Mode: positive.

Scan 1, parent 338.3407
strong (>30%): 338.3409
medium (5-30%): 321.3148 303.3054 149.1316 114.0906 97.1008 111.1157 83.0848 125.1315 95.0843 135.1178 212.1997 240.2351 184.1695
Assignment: Tentative: FA 22:1 amide (C22H43NO, [M+H]+). Double-bond position and branching are not determined. Belongs to fatty acid amide. tR 7.9 min.
Peaks:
  m/z 338.3409 precursor
  m/z 321.3148 C22H41O+ (loss of NH3)
  m/z 303.3054 C22H39+ (loss of H2O + NH3)
  m/z 212.1997 C13H26NO+ (loss of C9H18)
  m/z 184.1695 C11H22NO+ (loss of C11H22)
  m/z 149.1316 C11H17+ (loss of C11H27NO)
  m/z 135.1178 C10H15+
  m/z 125.1315 C9H17+
  m/z 114.0906 C6H12NO+
  m/z 111.1157 C8H15+
  m/z 97.1008 C7H13+
  m/z 95.0843 C7H11+
  m/z 83.0848 C6H11+

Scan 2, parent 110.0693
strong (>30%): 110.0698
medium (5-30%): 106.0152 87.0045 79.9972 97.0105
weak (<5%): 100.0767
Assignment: Unassigned. tR 10.0 min.

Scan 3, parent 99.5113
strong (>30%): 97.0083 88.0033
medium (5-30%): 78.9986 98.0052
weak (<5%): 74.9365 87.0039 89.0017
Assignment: No confident match or formula. tR 10.0 min.

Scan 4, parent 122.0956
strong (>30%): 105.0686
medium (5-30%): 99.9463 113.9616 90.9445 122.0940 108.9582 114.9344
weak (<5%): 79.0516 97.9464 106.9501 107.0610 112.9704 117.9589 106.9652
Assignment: Ion formula C8H12N+; adduct and structure open. Class: Benzene and substituted derivatives. tR 10.3 min.
Peaks:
  m/z 105.0686 C8H9+ (loss of NH3)

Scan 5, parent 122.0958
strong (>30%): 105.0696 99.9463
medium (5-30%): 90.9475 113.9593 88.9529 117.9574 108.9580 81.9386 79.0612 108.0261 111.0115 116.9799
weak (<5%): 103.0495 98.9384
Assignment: Ion formula C8H12N+; adduct and structure open. Class: Benzene and substituted derivatives. tR 10.4 min.
Peaks:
  m/z 105.0696 C8H9+ (loss of NH3)

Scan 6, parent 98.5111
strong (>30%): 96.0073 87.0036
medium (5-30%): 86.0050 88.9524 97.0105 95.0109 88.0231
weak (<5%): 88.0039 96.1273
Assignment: No annotation. tR 10.6 min.

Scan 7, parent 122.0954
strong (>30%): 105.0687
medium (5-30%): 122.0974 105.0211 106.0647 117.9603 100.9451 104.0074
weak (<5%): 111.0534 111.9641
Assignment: Ion formula C8H12N+; adduct and structure open. tR 10.9 min.
Peaks:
  m/z 122.0974 precursor
  m/z 106.0647 C7H8N+ (loss of CH4)
  m/z 105.0687 C8H9+ (loss of NH3)

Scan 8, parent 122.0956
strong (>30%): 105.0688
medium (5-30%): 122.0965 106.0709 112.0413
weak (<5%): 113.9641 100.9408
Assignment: Ion formula C8H12N+; adduct and structure open. Class: Benzene and substituted derivatives. tR 10.9 min.
Peaks:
  m/z 122.0965 precursor
  m/z 105.0688 C8H9+ (loss of NH3)

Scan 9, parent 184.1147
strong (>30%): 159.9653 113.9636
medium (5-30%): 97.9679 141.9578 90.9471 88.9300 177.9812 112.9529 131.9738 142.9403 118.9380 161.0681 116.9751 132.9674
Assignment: Unknown. tR 11.4 min.

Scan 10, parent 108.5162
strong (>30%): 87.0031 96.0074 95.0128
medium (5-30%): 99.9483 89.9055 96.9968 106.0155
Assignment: Unknown. tR 11.4 min.

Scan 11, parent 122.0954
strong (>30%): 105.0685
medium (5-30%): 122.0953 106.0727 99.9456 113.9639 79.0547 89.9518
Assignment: Ion formula C8H12N+; adduct and structure open. Class: Benzene and substituted derivatives. tR 11.4 min.
Peaks:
  m/z 122.0953 precursor
  m/z 105.0685 C8H9+ (loss of NH3)
  m/z 79.0547 C6H7+ (loss of C2H5N)

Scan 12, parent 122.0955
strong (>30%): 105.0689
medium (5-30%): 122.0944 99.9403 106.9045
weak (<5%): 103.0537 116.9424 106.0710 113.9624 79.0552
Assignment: Ion formula C8H12N+; adduct and structure open. tR 11.6 min.
Peaks:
  m/z 122.0944 precursor
  m/z 105.0689 C8H9+ (loss of NH3)

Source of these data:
Source given for the study: Escherichia coli
Instrument: maXis 4G
Preparation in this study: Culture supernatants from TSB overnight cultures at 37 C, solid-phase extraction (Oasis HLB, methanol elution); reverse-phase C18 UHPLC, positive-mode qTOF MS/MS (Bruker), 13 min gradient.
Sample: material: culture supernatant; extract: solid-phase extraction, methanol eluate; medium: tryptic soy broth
Data set: AMG Bloom Attack
